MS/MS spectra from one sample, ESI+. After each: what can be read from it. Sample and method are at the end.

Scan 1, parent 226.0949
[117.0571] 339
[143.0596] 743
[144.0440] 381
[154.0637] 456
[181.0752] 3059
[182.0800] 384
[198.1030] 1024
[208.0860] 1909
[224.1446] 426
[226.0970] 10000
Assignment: Likely formula C13H11N3O ([M+H]+, ion C13H12N3O+). (p = 0.98). Observed at 6.6 min.
Assigned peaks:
117.0571 C8H7N+•
143.0596 C9H7N2+ loss of C4H5NO
144.0440 C9H6NO+ loss of C4H6N2
181.0752 C12H9N2+ loss of CH3NO
198.1030 C12H12N3+ loss of CO
208.0860 C13H10N3+ loss of H2O
226.0970 C13H12N3O+ precursor

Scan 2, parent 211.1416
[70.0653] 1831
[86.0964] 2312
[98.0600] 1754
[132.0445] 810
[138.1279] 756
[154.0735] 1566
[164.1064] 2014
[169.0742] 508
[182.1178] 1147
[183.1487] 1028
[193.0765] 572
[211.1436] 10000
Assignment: [M+H]+ of C11H18N2O2: Cyclo(proline-leucine), CC(C)CC1NC(=O)C2CCCN2C1=O, or an isomer much like it. Likely class: Carboxylic acids and derivatives. (p = 0.92). Observed at 6.4 min.
Assigned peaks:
70.0653 C4H8N+
86.0964 C5H12N+
98.0600 C5H8NO+
138.1279 C9H16N+ loss of C2H3NO2
154.0735 C7H10N2O2+•
164.1064 C10H14NO+ loss of CH5NO
182.1178 C10H16NO2+ loss of CH3N
183.1487 C10H19N2O+ loss of CO
211.1436 C11H19N2O2+ precursor
Candidates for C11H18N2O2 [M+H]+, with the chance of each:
44% Cyclo(proline-leucine), CC(C)CC1NC(=O)C2CCCN2C1=O
56% other

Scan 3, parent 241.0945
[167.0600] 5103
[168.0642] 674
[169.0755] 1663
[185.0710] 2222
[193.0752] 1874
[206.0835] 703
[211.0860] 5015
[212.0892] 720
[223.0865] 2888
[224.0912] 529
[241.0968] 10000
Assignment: Likely formula C14H12N2O2 ([M+H]+, ion C14H13N2O2+). (p = 0.99). Observed at 6.6 min.
Assigned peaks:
167.0600 C11H7N2+ loss of C3H6O2
169.0755 C11H9N2+ loss of C3H4O2
185.0710 C11H9N2O+ loss of C3H4O
193.0752 C13H9N2+ loss of CH4O2
206.0835 C14H10N2+•
211.0860 C13H11N2O+ loss of CH2O
223.0865 C14H11N2O+ loss of H2O
241.0968 C14H13N2O2+ precursor
Candidates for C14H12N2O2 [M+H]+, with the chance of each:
19% 3-hydroxy-1-(9H-pyrido[3,4-b]indol-1-yl)propan-1-one, O=C(CCO)c1nccc2c1[nH]c1ccccc12 (in silico)
81% other

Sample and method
Organism: Burkholderia
Mass spectrometer: impact
Preparation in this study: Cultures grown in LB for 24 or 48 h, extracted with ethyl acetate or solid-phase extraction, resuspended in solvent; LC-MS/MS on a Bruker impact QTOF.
Sample: medium: LB; time: 48 h; extract: ethyl acetate
Data set: Burkholderia trimethoprim LB
